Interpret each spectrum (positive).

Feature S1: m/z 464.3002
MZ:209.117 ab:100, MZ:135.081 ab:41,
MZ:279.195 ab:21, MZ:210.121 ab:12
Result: C26H42NO6+; most likely C26H38O6 as [M+NH4]+. No structure assigned. Class: Benzene and substituted derivatives. Eluted at 11.4 min.
Annotated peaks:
  135.081 C9H11O+
  209.117 C12H17O3+
  279.195 C17H27O3+

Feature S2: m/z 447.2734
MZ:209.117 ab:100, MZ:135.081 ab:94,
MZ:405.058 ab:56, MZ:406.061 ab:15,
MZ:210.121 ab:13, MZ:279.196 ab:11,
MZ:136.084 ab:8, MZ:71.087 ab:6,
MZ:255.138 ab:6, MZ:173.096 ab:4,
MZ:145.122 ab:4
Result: C26H39O6+; most likely C26H38O6 as [M+H]+. No structure assigned. Class: Benzene and substituted derivatives. Eluted at 11.5 min.
Annotated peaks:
  71.087 C5H11+
  135.081 C9H11O+
  145.122 C8H17O2+
  173.096 C12H13O+
  209.117 C12H17O3+
  255.138 C17H19O2+
  279.196 C17H27O3+

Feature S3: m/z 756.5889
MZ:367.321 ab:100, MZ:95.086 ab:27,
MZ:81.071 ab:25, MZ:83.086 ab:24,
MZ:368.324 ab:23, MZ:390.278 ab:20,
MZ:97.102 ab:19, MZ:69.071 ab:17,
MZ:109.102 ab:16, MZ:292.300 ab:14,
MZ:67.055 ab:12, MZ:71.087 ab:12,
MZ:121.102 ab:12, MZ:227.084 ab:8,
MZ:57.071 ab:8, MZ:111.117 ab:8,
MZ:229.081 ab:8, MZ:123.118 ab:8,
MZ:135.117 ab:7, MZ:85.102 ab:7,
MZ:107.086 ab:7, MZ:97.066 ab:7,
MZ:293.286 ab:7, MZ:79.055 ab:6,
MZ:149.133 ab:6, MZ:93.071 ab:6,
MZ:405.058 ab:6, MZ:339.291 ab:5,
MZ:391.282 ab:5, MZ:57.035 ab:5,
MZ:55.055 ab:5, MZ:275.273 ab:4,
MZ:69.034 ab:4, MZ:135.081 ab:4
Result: C43H83NO7P+; most likely C43H82NO7P as [M+H]+. No structure assigned. Eluted at 11.5 min.
Annotated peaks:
  55.055 C4H7+
  57.035 C3H5O+
  57.071 C4H9+
  67.055 C5H7+
  69.034 C4H5O+
  69.071 C5H9+
  71.087 C5H11+
  79.055 C6H7+
  81.071 C6H9+
  83.086 C6H11+
  85.102 C6H13+
  93.071 C7H9+
  95.086 C7H11+
  97.066 C6H9O+
  97.102 C7H13+
  107.086 C8H11+
  109.102 C8H13+
  111.117 C8H15+
  121.102 C9H13+
  123.118 C9H15+
  135.081 C9H11O+
  135.117 C10H15+
  149.133 C11H17+
  227.084 C11H16O3P+
  275.273 C20H35+
  292.300 C20H38N+
  293.286 C20H37O+
  339.291 C21H39O3+
  367.321 C23H43O3+
  390.278 C20H41NO4P+

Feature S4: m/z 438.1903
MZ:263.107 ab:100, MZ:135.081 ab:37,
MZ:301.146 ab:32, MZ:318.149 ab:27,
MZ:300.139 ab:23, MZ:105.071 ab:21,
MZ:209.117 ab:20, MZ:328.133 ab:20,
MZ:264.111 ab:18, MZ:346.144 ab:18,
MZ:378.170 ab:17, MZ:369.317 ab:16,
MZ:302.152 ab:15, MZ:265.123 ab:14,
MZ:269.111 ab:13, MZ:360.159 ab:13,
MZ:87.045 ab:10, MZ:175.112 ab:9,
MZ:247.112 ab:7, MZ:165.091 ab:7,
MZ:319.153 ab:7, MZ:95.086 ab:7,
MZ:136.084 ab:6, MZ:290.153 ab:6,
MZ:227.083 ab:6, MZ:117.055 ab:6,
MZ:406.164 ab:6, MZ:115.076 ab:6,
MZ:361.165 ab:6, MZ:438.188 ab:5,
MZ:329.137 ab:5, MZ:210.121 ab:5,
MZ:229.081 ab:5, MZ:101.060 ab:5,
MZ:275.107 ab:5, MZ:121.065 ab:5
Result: C25H28NO6+; most likely C25H27NO6 as [M+H]+. No structure assigned. Eluted at 11.5 min.
Annotated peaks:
  87.045 C4H7O2+
  95.086 C7H11+
  101.060 C5H9O2+
  105.071 C8H9+
  115.076 C6H11O2+
  117.055 C5H9O3+
  121.065 C8H9O+
  135.081 C9H11O+
  165.091 C10H13O2+
  175.112 C12H15O+
  209.117 C12H17O3+
  247.112 C18H15O+
  263.107 C18H15O2+
  265.123 C18H17O2+
  275.107 C19H15O2+
  290.153 C20H20NO+
  300.139 C21H18NO+
  301.146 C21H19NO+•
  318.149 C21H20NO2+
  328.133 C22H18NO2+
  346.144 C22H20NO3+
  360.159 C23H22NO3+
  378.170 C23H24NO4+
  406.164 C24H24NO5+
  438.188 C25H28NO6+ precursor

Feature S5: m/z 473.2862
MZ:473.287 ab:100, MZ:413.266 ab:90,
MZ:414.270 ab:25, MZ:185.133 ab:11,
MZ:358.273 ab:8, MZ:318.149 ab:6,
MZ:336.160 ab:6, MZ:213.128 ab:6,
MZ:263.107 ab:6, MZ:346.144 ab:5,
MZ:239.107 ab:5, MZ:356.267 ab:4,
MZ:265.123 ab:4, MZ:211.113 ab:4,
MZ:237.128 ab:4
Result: C26H42NaO6+; most likely C26H42O6 as [M+Na]+. No structure assigned. Class: Steroids and steroid derivatives. Eluted at 11.5 min.
Annotated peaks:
  185.133 C14H17+
  211.113 C15H15O+
  213.128 C15H17O+
  237.128 C17H17O+
  239.107 C16H15O2+
  413.266 C24H38NaO4+
  473.287 C26H42NaO6+ precursor

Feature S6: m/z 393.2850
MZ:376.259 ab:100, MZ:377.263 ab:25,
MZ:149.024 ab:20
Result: Best ion formula, uncertain: C21H37N4O3+. Eluted at 11.5 min.
Ranked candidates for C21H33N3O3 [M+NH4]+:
  CC(C)(C)C(=O)Nc1cc(NC(=O)C(C)(C)C)cc(NC(=O)C(C)(C)C)c1, p=0.25
  something else, p=0.75
Annotated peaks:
  149.024 C8H5O3+
  376.259 C21H34N3O3+

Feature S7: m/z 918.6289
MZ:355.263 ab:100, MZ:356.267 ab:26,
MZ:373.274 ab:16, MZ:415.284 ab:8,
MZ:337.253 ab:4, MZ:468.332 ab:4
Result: Composition C52H88NO12+; not identified further. This ion alone may not settle the call. Eluted at 11.5 min.
Annotated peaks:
  337.253 C24H33O+
  355.263 C24H35O2+
  373.274 C24H37O3+
  415.284 C26H39O4+
  468.332 C26H46NO6+

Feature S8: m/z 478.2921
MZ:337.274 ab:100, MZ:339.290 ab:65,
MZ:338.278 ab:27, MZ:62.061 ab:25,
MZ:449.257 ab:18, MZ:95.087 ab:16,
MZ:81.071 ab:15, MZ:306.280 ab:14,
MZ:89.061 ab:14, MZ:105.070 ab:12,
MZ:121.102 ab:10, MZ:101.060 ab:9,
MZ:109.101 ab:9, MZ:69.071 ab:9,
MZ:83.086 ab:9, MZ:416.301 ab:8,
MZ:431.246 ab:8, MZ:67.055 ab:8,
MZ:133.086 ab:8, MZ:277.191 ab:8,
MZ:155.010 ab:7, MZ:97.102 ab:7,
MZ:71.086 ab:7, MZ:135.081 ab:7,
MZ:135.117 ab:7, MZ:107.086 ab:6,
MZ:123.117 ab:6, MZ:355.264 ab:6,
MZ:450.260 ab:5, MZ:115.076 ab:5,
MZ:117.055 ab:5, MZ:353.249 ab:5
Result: [M+H]+ of LPE 18:2, C23H44NO7P (rule-based lipid annotation). Double-bond position and branching are not determined. Eluted at 11.5 min.
Annotated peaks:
  62.061 C2H8NO+
  67.055 C5H7+
  69.071 C5H9+
  71.086 C5H11+
  81.071 C6H9+
  83.086 C6H11+
  89.061 C4H9O2+
  95.087 C7H11+
  97.102 C7H13+
  101.060 C5H9O2+
  105.070 C8H9+
  107.086 C8H11+
  109.101 C8H13+
  115.076 C6H11O2+
  117.055 C5H9O3+
  121.102 C9H13+
  123.117 C9H15+
  133.086 C6H13O3+
  135.081 C9H11O+
  135.117 C10H15+
  155.010 C3H8O5P+
  306.280 C20H36NO+
  337.274 C21H37O3+
  339.290 C21H39O3+

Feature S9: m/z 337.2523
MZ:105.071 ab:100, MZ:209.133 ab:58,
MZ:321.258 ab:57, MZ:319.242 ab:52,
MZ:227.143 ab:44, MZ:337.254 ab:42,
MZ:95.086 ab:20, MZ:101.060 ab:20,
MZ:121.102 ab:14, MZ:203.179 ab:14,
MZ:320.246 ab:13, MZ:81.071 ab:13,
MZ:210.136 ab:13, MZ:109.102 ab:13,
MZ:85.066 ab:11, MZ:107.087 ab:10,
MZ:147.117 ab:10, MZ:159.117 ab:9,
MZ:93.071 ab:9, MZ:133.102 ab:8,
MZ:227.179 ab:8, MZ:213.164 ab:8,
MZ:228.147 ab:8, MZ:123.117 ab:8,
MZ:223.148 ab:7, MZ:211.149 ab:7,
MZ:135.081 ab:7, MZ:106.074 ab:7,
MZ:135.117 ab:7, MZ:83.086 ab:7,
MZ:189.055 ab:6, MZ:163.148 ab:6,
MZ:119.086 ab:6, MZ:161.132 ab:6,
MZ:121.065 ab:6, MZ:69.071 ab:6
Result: Composition C17H38O4P+; not identified further. Possibly formed in the source. Eluted at 11.5 min.
Annotated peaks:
  69.071 C5H9+
  81.071 C6H9+
  83.086 C6H11+
  85.066 C5H9O+
  93.071 C7H9+
  95.086 C7H11+
  105.071 C8H9+
  107.087 C8H11+
  109.102 C8H13+
  119.086 C9H11+
  121.065 C8H9O+
  121.102 C9H13+
  123.117 C9H15+
  133.102 C10H13+
  135.081 C9H11O+
  135.117 C10H15+
  147.117 C11H15+
  159.117 C12H15+
  161.132 C12H17+
  163.148 C12H19+
  203.179 C15H23+
  319.242 C17H36O3P+
  337.254 C17H38O4P+ precursor

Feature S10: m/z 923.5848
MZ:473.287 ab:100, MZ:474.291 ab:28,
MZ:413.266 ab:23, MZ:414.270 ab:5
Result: Composition C52H84NaO12+; not identified further. Eluted at 11.5 min.
Annotated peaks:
  413.266 C24H38NaO4+

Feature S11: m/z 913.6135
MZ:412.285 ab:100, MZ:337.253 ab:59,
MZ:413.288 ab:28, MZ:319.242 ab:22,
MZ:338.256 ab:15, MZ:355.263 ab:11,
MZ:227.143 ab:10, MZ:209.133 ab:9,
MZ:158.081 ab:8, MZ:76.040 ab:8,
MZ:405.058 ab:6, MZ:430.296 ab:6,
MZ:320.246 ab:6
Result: Composition C52H85N2O11+; not identified further. Eluted at 11.5 min.
Annotated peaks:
  76.040 C2H6NO2+
  158.081 C7H12NO3+
  209.133 C16H17+
  227.143 C16H19O+
  319.242 C24H31+
  337.253 C24H33O+
  355.263 C24H35O2+
  412.285 C26H38NO3+
  430.296 C26H40NO4+

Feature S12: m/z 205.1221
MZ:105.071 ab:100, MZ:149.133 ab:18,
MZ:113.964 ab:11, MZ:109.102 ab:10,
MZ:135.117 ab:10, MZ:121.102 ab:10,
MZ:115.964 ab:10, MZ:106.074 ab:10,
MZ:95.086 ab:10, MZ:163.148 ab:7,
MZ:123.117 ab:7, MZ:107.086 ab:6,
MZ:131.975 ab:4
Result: C13H17O2+; most likely C13H16O2 as [M+H]+. No structure assigned. Eluted at 11.6 min.
Ranked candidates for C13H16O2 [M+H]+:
  Phenethyl tiglate, CC=C(C)C(=O)OCCc1ccccc1, p=0.10
  Phenethyl senecioate, CC(C)=CC(=O)OCCc1ccccc1, p=0.05
  something else, p=0.85
Annotated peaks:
  95.086 C7H11+
  105.071 C8H9+
  107.086 C8H11+
  109.102 C8H13+
  121.102 C9H13+
  123.117 C9H15+
  135.117 C10H15+
  149.133 C11H17+

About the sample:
Organism: Fusarium fujikuroi
MS platform: Q Exactive
Material: culture extract
Treatment: unconditioned medium control
Medium: low-nitrogen ICI medium (6 mM NH4NO3)
Study: Fusarium
Keywords: Co-Culture 10% ICI 100% ICI
